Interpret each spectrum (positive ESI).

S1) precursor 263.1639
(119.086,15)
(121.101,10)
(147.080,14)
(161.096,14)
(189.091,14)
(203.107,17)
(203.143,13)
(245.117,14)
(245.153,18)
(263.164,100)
Composition C16H23O3+; not identified further. Observed at 483 s.
Assigned peaks: m/z 119.086 C9H11+ (C7H12O3 lost) | m/z 121.101 C9H13+ (C7H10O3 lost) | m/z 161.096 C11H13O+ (C5H10O2 lost) | m/z 189.091 C12H13O2+ (C4H10O lost) | m/z 203.107 C13H15O2+ (C3H8O lost) | m/z 203.143 C14H19O+ (C2H4O2 lost) | m/z 245.153 C16H21O2+ (H2O lost) | m/z 263.164 C16H23O3+ (precursor)

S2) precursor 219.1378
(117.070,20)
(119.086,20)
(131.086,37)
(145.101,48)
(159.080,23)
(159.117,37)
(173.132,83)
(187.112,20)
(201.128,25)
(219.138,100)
Composition C14H19O2+; not identified further. Observed at 483 s.
Assigned peaks: m/z 117.070 C9H9+ (C5H10O2 lost) | m/z 119.086 C9H11+ (C5H8O2 lost) | m/z 131.086 C10H11+ (C4H8O2 lost) | m/z 159.080 C11H11O+ (C3H8O lost) | m/z 159.117 C12H15+ (C2H4O2 lost) | m/z 173.132 C13H17+ (CH2O2 lost) | m/z 187.112 C13H15O+ (CH4O lost) | m/z 201.128 C14H17O+ (H2O lost) | m/z 219.138 C14H19O2+ (precursor)

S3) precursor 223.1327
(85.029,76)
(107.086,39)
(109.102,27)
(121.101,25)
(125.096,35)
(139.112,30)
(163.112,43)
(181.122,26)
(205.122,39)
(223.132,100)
Composition C13H19O3+; not identified further. Observed at 484 s.
Assigned peaks: m/z 85.029 C4H5O2+ (C9H14O lost) | m/z 107.086 C8H11+ (C5H8O3 lost) | m/z 109.102 C8H13+ (C5H6O3 lost) | m/z 121.101 C9H13+ (C4H6O3 lost) | m/z 125.096 C8H13O+ (C5H6O2 lost) | m/z 139.112 C9H15O+ (C4H4O2 lost) | m/z 163.112 C11H15O+ (C2H4O2 lost) | m/z 181.122 C11H17O2+ (C2H2O lost) | m/z 205.122 C13H17O2+ (H2O lost) | m/z 223.132 C13H19O3+ (precursor)

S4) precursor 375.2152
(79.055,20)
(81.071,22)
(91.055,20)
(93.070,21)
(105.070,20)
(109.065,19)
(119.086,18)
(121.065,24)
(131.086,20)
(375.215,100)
Level 3: related to the [M+H]+ ion of Bufarenogin, CC12CCC(O)CC1CCC1C2C(=O)C(O)C2(C)C(c3ccc(=O)oc3)CCC12O, with -C2H2O (-42.0106 Da). Ion C22H31O5+, neutral C22H30O5. The link is tentative. Observed at 485 s.
Assigned peaks: m/z 79.055 C6H7+ | m/z 81.071 C6H9+ | m/z 91.055 C7H7+ | m/z 93.070 C7H9+ | m/z 105.070 C8H9+ | m/z 109.065 C7H9O+ | m/z 119.086 C9H11+ | m/z 121.065 C8H9O+ | m/z 131.086 C10H11+ | m/z 375.215 C22H31O5+ (precursor)

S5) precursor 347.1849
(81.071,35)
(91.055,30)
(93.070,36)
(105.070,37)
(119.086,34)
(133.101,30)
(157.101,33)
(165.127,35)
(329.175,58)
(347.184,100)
Composition C20H27O5+; not identified further. Observed at 487 s.
Assigned peaks: m/z 81.071 C6H9+ | m/z 91.055 C7H7+ | m/z 93.070 C7H9+ | m/z 105.070 C8H9+ | m/z 119.086 C9H11+ | m/z 157.101 C12H13+ (C8H14O5 lost) | m/z 165.127 C11H17O+ (C9H10O4 lost) | m/z 329.175 C20H25O4+ (H2O lost) | m/z 347.184 C20H27O5+ (precursor)

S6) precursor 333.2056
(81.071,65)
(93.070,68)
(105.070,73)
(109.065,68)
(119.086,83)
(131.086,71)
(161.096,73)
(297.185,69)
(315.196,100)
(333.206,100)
Composition C20H29O4+; not identified further. Observed at 487 s.
Assigned peaks: m/z 81.071 C6H9+ | m/z 93.070 C7H9+ | m/z 105.070 C8H9+ | m/z 109.065 C7H9O+ | m/z 119.086 C9H11+ | m/z 131.086 C10H11+ | m/z 161.096 C11H13O+ (C9H16O3 lost) | m/z 297.185 C20H25O2+ (2 H2O lost) | m/z 315.196 C20H27O3+ (H2O lost) | m/z 333.206 C20H29O4+ (precursor)

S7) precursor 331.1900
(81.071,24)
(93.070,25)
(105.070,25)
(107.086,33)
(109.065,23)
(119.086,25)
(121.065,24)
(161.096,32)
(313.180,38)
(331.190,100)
Composition C20H27O4+; not identified further. Observed at 488 s.
Assigned peaks: m/z 81.071 C6H9+ | m/z 93.070 C7H9+ | m/z 105.070 C8H9+ | m/z 107.086 C8H11+ | m/z 109.065 C7H9O+ | m/z 119.086 C9H11+ | m/z 121.065 C8H9O+ | m/z 161.096 C11H13O+ (C9H14O3 lost) | m/z 313.180 C20H25O3+ (H2O lost) | m/z 331.190 C20H27O4+ (precursor)

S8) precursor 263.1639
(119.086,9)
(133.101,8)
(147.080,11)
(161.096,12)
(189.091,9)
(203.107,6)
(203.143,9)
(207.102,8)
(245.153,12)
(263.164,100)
Composition C16H23O3+; not identified further. Observed at 488 s.
Assigned peaks: m/z 119.086 C9H11+ (C7H12O3 lost) | m/z 161.096 C11H13O+ (C5H10O2 lost) | m/z 189.091 C12H13O2+ (C4H10O lost) | m/z 203.107 C13H15O2+ (C3H8O lost) | m/z 203.143 C14H19O+ (C2H4O2 lost) | m/z 207.102 C12H15O3+ (C4H8 lost) | m/z 245.153 C16H21O2+ (H2O lost) | m/z 263.164 C16H23O3+ (precursor)

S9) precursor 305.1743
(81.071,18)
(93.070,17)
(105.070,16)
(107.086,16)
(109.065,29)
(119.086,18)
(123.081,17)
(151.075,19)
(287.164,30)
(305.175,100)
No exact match. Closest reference: 12,15-dihydroxy-7-methyl-8-oxabicyclo[11.3.0]hexadeca-2,10-dien-9-one, CC1CCCC=CC2CC(O)CC2C(O)C=CC(=O)O1 ([M+H-H2O]+ 263.1642), shifted by +42.0106 (+C2H2O). That gives C18H25O4+. The link is tentative. Observed at 489 s.
Assigned peaks: m/z 81.071 C6H9+ | m/z 93.070 C7H9+ | m/z 105.070 C8H9+ | m/z 107.086 C8H11+ (C10H14O4 lost) | m/z 109.065 C7H9O+ (C11H16O3 lost) | m/z 119.086 C9H11+ (C9H14O4 lost) | m/z 123.081 C8H11O+ (C10H14O3 lost) | m/z 151.075 C9H11O2+ (C9H14O2 lost) | m/z 287.164 C18H23O3+ (H2O lost) | m/z 305.175 C18H25O4+ (precursor)

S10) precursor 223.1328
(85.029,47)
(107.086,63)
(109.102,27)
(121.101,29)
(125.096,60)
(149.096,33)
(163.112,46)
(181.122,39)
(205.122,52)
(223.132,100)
Composition C13H19O3+; not identified further. Observed at 490 s.
Assigned peaks: m/z 85.029 C4H5O2+ (C9H14O lost) | m/z 107.086 C8H11+ (C5H8O3 lost) | m/z 109.102 C8H13+ (C5H6O3 lost) | m/z 121.101 C9H13+ (C4H6O3 lost) | m/z 125.096 C8H13O+ (C5H6O2 lost) | m/z 149.096 C10H13O+ (C3H6O2 lost) | m/z 163.112 C11H15O+ (C2H4O2 lost) | m/z 181.122 C11H17O2+ (C2H2O lost) | m/z 205.122 C13H17O2+ (H2O lost) | m/z 223.132 C13H19O3+ (precursor)

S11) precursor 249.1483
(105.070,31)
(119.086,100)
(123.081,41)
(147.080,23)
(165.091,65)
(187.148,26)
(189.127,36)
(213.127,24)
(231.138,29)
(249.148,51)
C15H21O3+; most likely C15H20O3 as [M+H]+. No structure assigned. Observed at 490 s.
Assigned peaks: m/z 105.070 C8H9+ (C7H12O3 lost) | m/z 119.086 C9H11+ (C6H10O3 lost) | m/z 123.081 C8H11O+ (C7H10O2 lost) | m/z 165.091 C10H13O2+ (C5H8O lost) | m/z 187.148 C14H19+ (CH2O3 lost) | m/z 189.127 C13H17O+ (C2H4O2 lost) | m/z 213.127 C15H17O+ (2 H2O lost) | m/z 231.138 C15H19O2+ (H2O lost) | m/z 249.148 C15H21O3+ (precursor)

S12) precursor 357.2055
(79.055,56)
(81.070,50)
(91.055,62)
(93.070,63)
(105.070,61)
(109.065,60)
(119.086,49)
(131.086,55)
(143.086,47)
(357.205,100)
Composition C22H29O4+; not identified further. Observed at 490 s.
Assigned peaks: m/z 79.055 C6H7+ | m/z 81.070 C6H9+ | m/z 91.055 C7H7+ | m/z 93.070 C7H9+ | m/z 105.070 C8H9+ | m/z 109.065 C7H9O+ | m/z 119.086 C9H11+ | m/z 131.086 C10H11+ | m/z 143.086 C11H11+ | m/z 357.205 C22H29O4+ (precursor)

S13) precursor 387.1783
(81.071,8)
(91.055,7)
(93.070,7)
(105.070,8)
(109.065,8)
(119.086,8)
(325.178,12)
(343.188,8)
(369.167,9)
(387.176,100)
C20H28NaO6+; most likely C20H28O6 as [M+Na]+. No structure assigned. Observed at 491 s.
Assigned peaks: m/z 81.071 C6H9+ | m/z 91.055 C7H7+ | m/z 93.070 C7H9+ | m/z 105.070 C8H9+ | m/z 109.065 C7H9O+ | m/z 119.086 C9H11+ | m/z 325.178 C19H26NaO3+ (CH2O3 lost) | m/z 343.188 C19H28NaO4+ (CO2 lost) | m/z 369.167 C20H26NaO5+ (H2O lost) | m/z 387.176 C20H28NaO6+ (precursor)

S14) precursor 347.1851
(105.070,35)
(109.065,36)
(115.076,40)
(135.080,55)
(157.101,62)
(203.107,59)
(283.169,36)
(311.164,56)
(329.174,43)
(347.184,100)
Composition C20H27O5+; not identified further. Observed at 493 s.
Assigned peaks: m/z 105.070 C8H9+ | m/z 109.065 C7H9O+ | m/z 115.076 C6H11O2+ | m/z 135.080 C9H11O+ | m/z 157.101 C12H13+ (C8H14O5 lost) | m/z 203.107 C13H15O2+ (C7H12O3 lost) | m/z 283.169 C19H23O2+ (CH2O2 + H2O lost) | m/z 311.164 C20H23O3+ (2 H2O lost) | m/z 329.174 C20H25O4+ (H2O lost) | m/z 347.184 C20H27O5+ (precursor)

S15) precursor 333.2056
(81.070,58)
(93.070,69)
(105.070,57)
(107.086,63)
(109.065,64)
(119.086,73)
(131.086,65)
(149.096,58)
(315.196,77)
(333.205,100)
Composition C20H29O4+; not identified further. Observed at 493 s.
Assigned peaks: m/z 81.070 C6H9+ | m/z 93.070 C7H9+ | m/z 105.070 C8H9+ | m/z 107.086 C8H11+ | m/z 109.065 C7H9O+ | m/z 119.086 C9H11+ | m/z 131.086 C10H11+ | m/z 149.096 C10H13O+ (C10H16O3 lost) | m/z 315.196 C20H27O3+ (H2O lost) | m/z 333.205 C20H29O4+ (precursor)

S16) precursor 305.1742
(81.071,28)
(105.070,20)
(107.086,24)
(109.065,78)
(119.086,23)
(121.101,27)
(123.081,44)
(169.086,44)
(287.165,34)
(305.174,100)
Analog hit: 12,15-dihydroxy-7-methyl-8-oxabicyclo[11.3.0]hexadeca-2,10-dien-9-one | CC1CCCC=CC2CC(O)CC2C(O)C=CC(=O)O1 | [M+H-H2O]+ | delta +42.0106 | +C2H2O. Ion formula C18H25O4+. Treat the relationship as a lead only. Observed at 494 s.
Assigned peaks: m/z 81.071 C6H9+ | m/z 105.070 C8H9+ | m/z 107.086 C8H11+ (C10H14O4 lost) | m/z 109.065 C7H9O+ (C11H16O3 lost) | m/z 119.086 C9H11+ (C9H14O4 lost) | m/z 121.101 C9H13+ (C9H12O4 lost) | m/z 123.081 C8H11O+ (C10H14O3 lost) | m/z 287.165 C18H23O3+ (H2O lost) | m/z 305.174 C18H25O4+ (precursor)

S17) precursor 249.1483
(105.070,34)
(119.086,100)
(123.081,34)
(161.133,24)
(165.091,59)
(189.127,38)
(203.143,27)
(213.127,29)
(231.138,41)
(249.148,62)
C15H21O3+; most likely C15H20O3 as [M+H]+. No structure assigned. Observed at 496 s.
Assigned peaks: m/z 105.070 C8H9+ (C7H12O3 lost) | m/z 119.086 C9H11+ (C6H10O3 lost) | m/z 123.081 C8H11O+ (C7H10O2 lost) | m/z 161.133 C12H17+ (C3H4O3 lost) | m/z 165.091 C10H13O2+ (C5H8O lost) | m/z 189.127 C13H17O+ (C2H4O2 lost) | m/z 203.143 C14H19O+ (CH2O2 lost) | m/z 213.127 C15H17O+ (2 H2O lost) | m/z 231.138 C15H19O2+ (H2O lost) | m/z 249.148 C15H21O3+ (precursor)

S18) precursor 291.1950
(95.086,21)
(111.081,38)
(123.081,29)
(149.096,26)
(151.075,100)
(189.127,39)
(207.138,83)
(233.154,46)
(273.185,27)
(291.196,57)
Composition C18H27O3+; not identified further. Observed at 496 s.
Assigned peaks: m/z 95.086 C7H11+ (C11H16O3 lost) | m/z 111.081 C7H11O+ (C11H16O2 lost) | m/z 123.081 C8H11O+ (C10H16O2 lost) | m/z 149.096 C10H13O+ (C8H14O2 lost) | m/z 151.075 C9H11O2+ (C9H16O lost) | m/z 189.127 C13H17O+ (C5H10O2 lost) | m/z 207.138 C13H19O2+ (C5H8O lost) | m/z 233.154 C15H21O2+ (C3H6O lost) | m/z 273.185 C18H25O2+ (H2O lost) | m/z 291.196 C18H27O3+ (precursor)

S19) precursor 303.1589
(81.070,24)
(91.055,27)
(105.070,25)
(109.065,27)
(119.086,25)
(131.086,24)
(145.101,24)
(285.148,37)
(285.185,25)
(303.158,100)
Composition C18H23O4+; not identified further. Observed at 497 s.
Assigned peaks: m/z 81.070 C6H9+ | m/z 91.055 C7H7+ | m/z 105.070 C8H9+ (C10H14O4 lost) | m/z 109.065 C7H9O+ (C11H14O3 lost) | m/z 119.086 C9H11+ (C9H12O4 lost) | m/z 131.086 C10H11+ (C8H12O4 lost) | m/z 285.148 C18H21O3+ (H2O lost) | m/z 303.158 C18H23O4+ (precursor)

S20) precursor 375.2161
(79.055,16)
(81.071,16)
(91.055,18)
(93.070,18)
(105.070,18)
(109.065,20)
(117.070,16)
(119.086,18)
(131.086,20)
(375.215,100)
Composition C22H31O5+; not identified further. Observed at 497 s.
Assigned peaks: m/z 79.055 C6H7+ | m/z 81.071 C6H9+ | m/z 91.055 C7H7+ | m/z 93.070 C7H9+ | m/z 105.070 C8H9+ | m/z 109.065 C7H9O+ | m/z 117.070 C9H9+ | m/z 119.086 C9H11+ | m/z 131.086 C10H11+ | m/z 375.215 C22H31O5+ (precursor)

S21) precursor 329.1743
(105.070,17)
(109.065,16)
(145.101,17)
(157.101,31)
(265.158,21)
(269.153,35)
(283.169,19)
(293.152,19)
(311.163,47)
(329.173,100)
Composition C20H25O4+; not identified further. Observed at 498 s.
Assigned peaks: m/z 105.070 C8H9+ | m/z 109.065 C7H9O+ | m/z 157.101 C12H13+ (C8H12O4 lost) | m/z 265.158 C19H21O+ (CH2O2 + H2O lost) | m/z 269.153 C18H21O2+ (C2H4O2 lost) | m/z 283.169 C19H23O2+ (CH2O2 lost) | m/z 311.163 C20H23O3+ (H2O lost) | m/z 329.173 C20H25O4+ (precursor)

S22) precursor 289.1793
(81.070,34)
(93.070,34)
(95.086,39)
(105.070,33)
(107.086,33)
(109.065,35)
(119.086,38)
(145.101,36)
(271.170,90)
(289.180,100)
Composition C18H25O3+; not identified further. Observed at 498 s.
Assigned peaks: m/z 81.070 C6H9+ | m/z 93.070 C7H9+ (C11H16O3 lost) | m/z 95.086 C7H11+ (C11H14O3 lost) | m/z 105.070 C8H9+ (C10H16O3 lost) | m/z 107.086 C8H11+ (C10H14O3 lost) | m/z 109.065 C7H9O+ (C11H16O2 lost) | m/z 119.086 C9H11+ (C9H14O3 lost) | m/z 271.170 C18H23O2+ (H2O lost) | m/z 289.180 C18H25O3+ (precursor)

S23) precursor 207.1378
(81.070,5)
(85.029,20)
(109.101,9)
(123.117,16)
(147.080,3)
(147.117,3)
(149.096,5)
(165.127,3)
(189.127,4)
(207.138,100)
Composition C13H19O2+; not identified further. Observed at 498 s.
Assigned peaks: m/z 81.070 C6H9+ (C7H10O2 lost) | m/z 85.029 C4H5O2+ (C9H14 lost) | m/z 109.101 C8H13+ (C5H6O2 lost) | m/z 123.117 C9H15+ (C4H4O2 lost) | m/z 147.117 C11H15+ (C2H4O2 lost) | m/z 149.096 C10H13O+ (C3H6O lost) | m/z 165.127 C11H17O+ (C2H2O lost) | m/z 189.127 C13H17O+ (H2O lost) | m/z 207.138 C13H19O2+ (precursor)

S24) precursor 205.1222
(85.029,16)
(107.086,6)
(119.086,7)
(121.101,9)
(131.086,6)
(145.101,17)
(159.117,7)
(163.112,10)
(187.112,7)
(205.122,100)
Composition C13H17O2+; not identified further. Observed at 498 s.
Assigned peaks: m/z 85.029 C4H5O2+ (C9H12 lost) | m/z 107.086 C8H11+ (C5H6O2 lost) | m/z 119.086 C9H11+ (C4H6O2 lost) | m/z 121.101 C9H13+ (C4H4O2 lost) | m/z 131.086 C10H11+ (C3H6O2 lost) | m/z 159.117 C12H15+ (CH2O2 lost) | m/z 163.112 C11H15O+ (C2H2O lost) | m/z 187.112 C13H15O+ (H2O lost) | m/z 205.122 C13H17O2+ (precursor)

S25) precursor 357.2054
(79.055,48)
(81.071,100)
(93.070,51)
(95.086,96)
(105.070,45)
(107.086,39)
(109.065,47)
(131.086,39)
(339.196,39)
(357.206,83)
Composition C22H29O4+; not identified further. Observed at 499 s.
Assigned peaks: m/z 79.055 C6H7+ | m/z 81.071 C6H9+ | m/z 93.070 C7H9+ | m/z 95.086 C7H11+ | m/z 105.070 C8H9+ | m/z 107.086 C8H11+ | m/z 109.065 C7H9O+ | m/z 131.086 C10H11+ | m/z 339.196 C22H27O3+ (H2O lost) | m/z 357.206 C22H29O4+ (precursor)

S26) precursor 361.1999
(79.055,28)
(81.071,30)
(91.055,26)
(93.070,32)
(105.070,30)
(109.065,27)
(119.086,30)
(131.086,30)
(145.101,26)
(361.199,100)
Composition C21H29O5+; not identified further. Observed at 499 s.
Assigned peaks: m/z 79.055 C6H7+ | m/z 81.071 C6H9+ | m/z 91.055 C7H7+ | m/z 93.070 C7H9+ | m/z 105.070 C8H9+ | m/z 109.065 C7H9O+ | m/z 119.086 C9H11+ | m/z 131.086 C10H11+ | m/z 361.199 C21H29O5+ (precursor)

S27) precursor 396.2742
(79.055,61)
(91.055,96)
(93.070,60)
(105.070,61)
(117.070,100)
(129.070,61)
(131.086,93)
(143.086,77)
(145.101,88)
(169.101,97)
Composition C22H38NO5+; not identified further. Observed at 499 s.
Assigned peaks: m/z 79.055 C6H7+ | m/z 91.055 C7H7+ | m/z 93.070 C7H9+ | m/z 105.070 C8H9+ | m/z 117.070 C9H9+ | m/z 129.070 C10H9+ | m/z 131.086 C10H11+ | m/z 143.086 C11H11+ | m/z 169.101 C13H13+

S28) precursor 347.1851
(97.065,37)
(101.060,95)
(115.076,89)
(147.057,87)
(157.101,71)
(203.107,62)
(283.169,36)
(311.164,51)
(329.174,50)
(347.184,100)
Composition C20H27O5+; not identified further. Observed at 500 s.
Assigned peaks: m/z 97.065 C6H9O+ | m/z 101.060 C5H9O2+ | m/z 115.076 C6H11O2+ | m/z 157.101 C12H13+ (C8H14O5 lost) | m/z 203.107 C13H15O2+ (C7H12O3 lost) | m/z 283.169 C19H23O2+ (CH2O2 + H2O lost) | m/z 311.164 C20H23O3+ (2 H2O lost) | m/z 329.174 C20H25O4+ (H2O lost) | m/z 347.184 C20H27O5+ (precursor)

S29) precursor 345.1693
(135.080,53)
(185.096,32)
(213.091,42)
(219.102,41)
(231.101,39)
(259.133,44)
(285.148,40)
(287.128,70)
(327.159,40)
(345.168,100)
Composition C20H25O5+; not identified further. Observed at 501 s.
Assigned peaks: m/z 135.080 C9H11O+ | m/z 185.096 C13H13O+ (C7H12O4 lost) | m/z 213.091 C14H13O2+ (C6H12O3 lost) | m/z 219.102 C13H15O3+ (C7H10O2 lost) | m/z 231.101 C14H15O3+ (C6H10O2 lost) | m/z 259.133 C16H19O3+ (C4H6O2 lost) | m/z 285.148 C18H21O3+ (C2H4O2 lost) | m/z 287.128 C17H19O4+ (C3H6O lost) | m/z 327.159 C20H23O4+ (H2O lost) | m/z 345.168 C20H25O5+ (precursor)

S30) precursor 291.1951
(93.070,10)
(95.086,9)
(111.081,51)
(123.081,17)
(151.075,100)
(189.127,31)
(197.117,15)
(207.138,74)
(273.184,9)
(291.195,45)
Composition C18H27O3+; not identified further. Observed at 502 s.
Assigned peaks: m/z 93.070 C7H9+ (C11H18O3 lost) | m/z 95.086 C7H11+ (C11H16O3 lost) | m/z 111.081 C7H11O+ (C11H16O2 lost) | m/z 123.081 C8H11O+ (C10H16O2 lost) | m/z 151.075 C9H11O2+ (C9H16O lost) | m/z 189.127 C13H17O+ (C5H10O2 lost) | m/z 197.117 C11H17O3+ (C7H10 lost) | m/z 207.138 C13H19O2+ (C5H8O lost) | m/z 273.184 C18H25O2+ (H2O lost) | m/z 291.195 C18H27O3+ (precursor)

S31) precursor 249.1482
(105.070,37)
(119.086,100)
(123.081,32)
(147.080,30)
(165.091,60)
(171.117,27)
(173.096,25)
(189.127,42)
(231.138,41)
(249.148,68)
C15H21O3+; most likely C15H20O3 as [M+H]+. No structure assigned. Observed at 502 s.
Assigned peaks: m/z 105.070 C8H9+ (C7H12O3 lost) | m/z 119.086 C9H11+ (C6H10O3 lost) | m/z 123.081 C8H11O+ (C7H10O2 lost) | m/z 165.091 C10H13O2+ (C5H8O lost) | m/z 171.117 C13H15+ (C2H6O3 lost) | m/z 173.096 C12H13O+ (C3H8O2 lost) | m/z 189.127 C13H17O+ (C2H4O2 lost) | m/z 231.138 C15H19O2+ (H2O lost) | m/z 249.148 C15H21O3+ (precursor)

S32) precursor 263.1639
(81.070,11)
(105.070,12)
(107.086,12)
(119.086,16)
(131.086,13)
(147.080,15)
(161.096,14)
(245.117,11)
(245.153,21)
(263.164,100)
Composition C16H23O3+; not identified further. Observed at 503 s.
Assigned peaks: m/z 81.070 C6H9+ (C10H14O3 lost) | m/z 105.070 C8H9+ (C8H14O3 lost) | m/z 107.086 C8H11+ (C8H12O3 lost) | m/z 119.086 C9H11+ (C7H12O3 lost) | m/z 131.086 C10H11+ (C6H12O3 lost) | m/z 161.096 C11H13O+ (C5H10O2 lost) | m/z 245.153 C16H21O2+ (H2O lost) | m/z 263.164 C16H23O3+ (precursor)

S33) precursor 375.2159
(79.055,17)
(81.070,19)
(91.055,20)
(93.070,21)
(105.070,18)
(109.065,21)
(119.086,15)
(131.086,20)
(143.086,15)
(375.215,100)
Composition C22H31O5+; not identified further. Observed at 504 s.
Assigned peaks: m/z 79.055 C6H7+ | m/z 81.070 C6H9+ | m/z 91.055 C7H7+ | m/z 93.070 C7H9+ | m/z 105.070 C8H9+ | m/z 109.065 C7H9O+ | m/z 119.086 C9H11+ | m/z 131.086 C10H11+ | m/z 143.086 C11H11+ | m/z 375.215 C22H31O5+ (precursor)

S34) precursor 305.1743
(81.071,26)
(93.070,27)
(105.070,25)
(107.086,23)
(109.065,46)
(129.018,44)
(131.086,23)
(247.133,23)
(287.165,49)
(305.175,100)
Composition C18H25O4+; not identified further. Observed at 504 s.
Assigned peaks: m/z 81.071 C6H9+ | m/z 93.070 C7H9+ | m/z 105.070 C8H9+ | m/z 107.086 C8H11+ (C10H14O4 lost) | m/z 109.065 C7H9O+ (C11H16O3 lost) | m/z 129.018 C5H5O4+ (C13H20 lost) | m/z 131.086 C10H11+ (C8H14O4 lost) | m/z 247.133 C15H19O3+ (C3H6O lost) | m/z 287.165 C18H23O3+ (H2O lost) | m/z 305.175 C18H25O4+ (precursor)

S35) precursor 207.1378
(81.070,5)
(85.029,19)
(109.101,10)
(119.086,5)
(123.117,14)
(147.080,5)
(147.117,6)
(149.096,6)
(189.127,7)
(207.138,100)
Composition C13H19O2+; not identified further. Observed at 504 s.
Assigned peaks: m/z 81.070 C6H9+ (C7H10O2 lost) | m/z 85.029 C4H5O2+ (C9H14 lost) | m/z 109.101 C8H13+ (C5H6O2 lost) | m/z 119.086 C9H11+ (C4H8O2 lost) | m/z 123.117 C9H15+ (C4H4O2 lost) | m/z 147.117 C11H15+ (C2H4O2 lost) | m/z 149.096 C10H13O+ (C3H6O lost) | m/z 189.127 C13H17O+ (H2O lost) | m/z 207.138 C13H19O2+ (precursor)

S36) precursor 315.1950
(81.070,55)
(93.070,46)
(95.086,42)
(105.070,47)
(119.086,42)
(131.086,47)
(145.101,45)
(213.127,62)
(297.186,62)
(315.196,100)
Level 3: related to the [M+H]+ ion of 9-hydroxy-1,4a-dimethyl-7-propan-2-yl-2,3,4,9,10,10a-hexahydrophenanthrene-1-carboxylic acid, CC(C)c1ccc2c(c1)C(O)CC1C(C)(C(=O)O)CCCC21C, with -H2 (-2.0157 Da). Likely C20H26O3, observed as [M+H]+. Treat the relationship as a lead only. Observed at 505 s.
Assigned peaks: m/z 81.070 C6H9+ | m/z 93.070 C7H9+ | m/z 95.086 C7H11+ | m/z 105.070 C8H9+ | m/z 119.086 C9H11+ (C11H16O3 lost) | m/z 131.086 C10H11+ (C10H16O3 lost) | m/z 213.127 C15H17O+ (C5H10O2 lost) | m/z 315.196 C20H27O3+ (precursor)

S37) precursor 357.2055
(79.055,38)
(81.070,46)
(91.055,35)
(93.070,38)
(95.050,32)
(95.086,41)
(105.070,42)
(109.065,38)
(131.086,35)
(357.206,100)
Composition C22H29O4+; not identified further. Observed at 505 s.
Assigned peaks: m/z 79.055 C6H7+ | m/z 81.070 C6H9+ | m/z 91.055 C7H7+ | m/z 93.070 C7H9+ | m/z 95.050 C6H7O+ | m/z 95.086 C7H11+ | m/z 105.070 C8H9+ | m/z 109.065 C7H9O+ | m/z 131.086 C10H11+ | m/z 357.206 C22H29O4+ (precursor)

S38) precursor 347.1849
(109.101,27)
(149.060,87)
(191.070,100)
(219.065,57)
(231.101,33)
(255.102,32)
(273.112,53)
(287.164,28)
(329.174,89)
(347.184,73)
Composition C20H27O5+; not identified further. Observed at 505 s.
Assigned peaks: m/z 109.101 C8H13+ | m/z 149.060 C9H9O2+ (C11H18O3 lost) | m/z 191.070 C11H11O3+ (C9H16O2 lost) | m/z 219.065 C12H11O4+ (C8H16O lost) | m/z 231.101 C14H15O3+ (C6H12O2 lost) | m/z 273.112 C16H17O4+ (C4H10O lost) | m/z 287.164 C18H23O3+ (C2H4O2 lost) | m/z 329.174 C20H25O4+ (H2O lost) | m/z 347.184 C20H27O5+ (precursor)

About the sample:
Source given for the study: environmental samples
MS platform: Q Exactive
Preparation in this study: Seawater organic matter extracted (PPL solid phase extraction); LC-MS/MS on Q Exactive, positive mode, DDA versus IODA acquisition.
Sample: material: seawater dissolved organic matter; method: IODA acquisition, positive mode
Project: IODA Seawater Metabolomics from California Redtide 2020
